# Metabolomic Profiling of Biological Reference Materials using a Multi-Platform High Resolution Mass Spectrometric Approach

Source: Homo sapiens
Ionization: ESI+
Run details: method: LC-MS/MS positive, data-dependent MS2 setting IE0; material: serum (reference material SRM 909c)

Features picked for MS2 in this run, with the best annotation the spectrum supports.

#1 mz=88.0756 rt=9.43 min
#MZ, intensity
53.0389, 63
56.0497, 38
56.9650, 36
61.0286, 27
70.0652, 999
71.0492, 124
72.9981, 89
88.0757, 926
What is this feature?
Likely formula C4H9NO ([M+H]+, ion C4H10NO+). Confidence 0.96.
Peaks: 53.0389 = C4H5+ (loss of H2O + NH3); 70.0652 = C4H8N+ (loss of H2O); 71.0492 = C4H7O+ (loss of NH3); 88.0757 = C4H10NO+ (precursor)
Possible structures for C4H9NO [M+H]+ (probability): 3-iminobutan-2-ol, CC(=N)C(C)O, p=0.10; 4-iminobutan-2-ol, CC(O)CC=N, p=0.08; 4-iminobutan-1-ol, N=CCCCO, p=0.05; something else, p=0.77

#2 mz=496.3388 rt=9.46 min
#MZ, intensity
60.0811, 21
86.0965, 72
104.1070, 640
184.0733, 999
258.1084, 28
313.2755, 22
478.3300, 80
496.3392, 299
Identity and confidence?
[M+H]+ of LPC 16:0, C24H50NO7P (rule-based lipid annotation). The spectrum gives chain length, not branching or attachment site.
Peaks: 86.0965 = C5H12N+; 104.1070 = C5H14NO+; 184.0733 = C5H15NO4P+; 478.3300 = C24H49NO6P+ (loss of H2O); 496.3392 = C24H51NO7P+ (precursor)

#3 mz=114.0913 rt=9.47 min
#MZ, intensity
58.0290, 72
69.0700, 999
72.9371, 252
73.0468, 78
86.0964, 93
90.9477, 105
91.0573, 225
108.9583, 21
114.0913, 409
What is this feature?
Composition C6H12NO+; not identified further. Confidence 0.94.
Peaks: 58.0290 = C2H4NO+ (loss of C4H8); 69.0700 = C5H9+ (loss of CH3NO); 86.0964 = C5H12N+ (loss of CO); 114.0913 = C6H12NO+ (precursor)

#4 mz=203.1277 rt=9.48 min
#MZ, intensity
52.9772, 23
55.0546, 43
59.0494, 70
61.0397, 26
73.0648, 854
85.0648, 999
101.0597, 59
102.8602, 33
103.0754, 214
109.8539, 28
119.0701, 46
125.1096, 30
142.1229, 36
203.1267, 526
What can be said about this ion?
Composition C10H19O4+; not identified further. Confidence 1.00.
Peaks: 55.0546 = C4H7+; 59.0494 = C3H7O+; 73.0648 = C4H9O+; 85.0648 = C5H9O+; 101.0597 = C5H9O2+; 103.0754 = C5H11O2+; 119.0701 = C5H11O3+ (loss of C5H8O); 203.1267 = C10H19O4+ (precursor)
Possible structures for C10H18O4 [M+H]+ (probability): 1,4-Butanediol diglycidyl ether, C(CCOCC1CO1)COCC1CO1, p=0.18; something else, p=0.82

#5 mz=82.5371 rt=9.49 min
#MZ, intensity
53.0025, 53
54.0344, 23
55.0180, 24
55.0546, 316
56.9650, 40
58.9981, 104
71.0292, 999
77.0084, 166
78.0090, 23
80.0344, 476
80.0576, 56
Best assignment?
Unassigned.

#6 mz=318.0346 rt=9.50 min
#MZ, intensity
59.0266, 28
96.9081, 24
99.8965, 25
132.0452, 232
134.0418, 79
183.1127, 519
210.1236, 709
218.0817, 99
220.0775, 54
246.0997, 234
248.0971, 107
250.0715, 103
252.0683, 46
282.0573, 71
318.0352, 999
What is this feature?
Unassigned.

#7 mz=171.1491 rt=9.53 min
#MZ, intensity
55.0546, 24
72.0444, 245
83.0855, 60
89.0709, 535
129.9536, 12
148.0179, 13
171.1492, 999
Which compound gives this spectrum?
Likely formula C9H18N2O ([M+H]+, ion C9H19N2O+). Confidence 0.90.
Peaks: 55.0546 = C4H7+; 72.0444 = C3H6NO+ (loss of C6H13N); 83.0855 = C6H11+ (loss of C3H8N2O); 89.0709 = C3H9N2O+ (loss of C6H10); 171.1492 = C9H19N2O+ (precursor)
Possible structures for C9H18N2O [M+H]+ (probability): 3-Cyclohexyl-1,1-dimethylurea, CN(C)C(=O)NC1CCCCC1, p=0.28; something else, p=0.72

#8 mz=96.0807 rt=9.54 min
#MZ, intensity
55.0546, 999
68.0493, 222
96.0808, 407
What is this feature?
Composition C6H10N+; not identified further. Confidence 0.99.
Peaks: 55.0546 = C4H7+ (loss of C2H3N); 68.0493 = C4H6N+ (loss of C2H4); 96.0808 = C6H10N+ (precursor)

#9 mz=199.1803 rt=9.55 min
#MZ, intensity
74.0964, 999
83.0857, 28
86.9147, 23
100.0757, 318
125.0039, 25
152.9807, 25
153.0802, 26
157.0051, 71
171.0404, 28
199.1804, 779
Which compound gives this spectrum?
Likely formula C11H22N2O ([M+H]+, ion C11H23N2O+). Confidence 0.94.
Peaks: 74.0964 = C4H12N+; 100.0757 = C5H10NO+ (loss of C6H13N); 199.1804 = C11H23N2O+ (precursor)
Possible structures for C11H22N2O [M+H]+ (probability): 3-cyclohexyl-1,1-diethylurea, CCN(CC)C(=O)NC1CCCCC1, p=0.20; something else, p=0.80

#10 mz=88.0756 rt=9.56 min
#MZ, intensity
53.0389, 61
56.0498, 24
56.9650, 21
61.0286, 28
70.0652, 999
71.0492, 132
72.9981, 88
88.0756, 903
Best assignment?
Likely formula C4H9NO ([M+H]+, ion C4H10NO+). Confidence 0.96.
Peaks: 53.0389 = C4H5+ (loss of H2O + NH3); 70.0652 = C4H8N+ (loss of H2O); 71.0492 = C4H7O+ (loss of NH3); 88.0756 = C4H10NO+ (precursor)
Possible structures for C4H9NO [M+H]+ (probability): 3-iminobutan-2-ol, CC(=N)C(C)O, p=0.10; 4-iminobutan-2-ol, CC(O)CC=N, p=0.08; 4-iminobutan-1-ol, N=CCCCO, p=0.05; something else, p=0.77

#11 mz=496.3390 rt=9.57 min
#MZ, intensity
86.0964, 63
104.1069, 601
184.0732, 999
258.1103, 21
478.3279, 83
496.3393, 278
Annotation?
lysophosphatidylcholine; LPC 16:0; C24H50NO7P; [M+H]+. The spectrum gives chain length, not branching or attachment site.
Peaks: 86.0964 = C5H12N+; 104.1069 = C5H14NO+; 184.0732 = C5H15NO4P+; 478.3279 = C24H49NO6P+ (loss of H2O); 496.3393 = C24H51NO7P+ (precursor)

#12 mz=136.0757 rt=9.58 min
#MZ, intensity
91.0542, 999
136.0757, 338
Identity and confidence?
Composition C8H10NO+; not identified further. Confidence 1.00.
Peaks: 91.0542 = C7H7+ (loss of CH3NO); 136.0757 = C8H10NO+ (precursor)
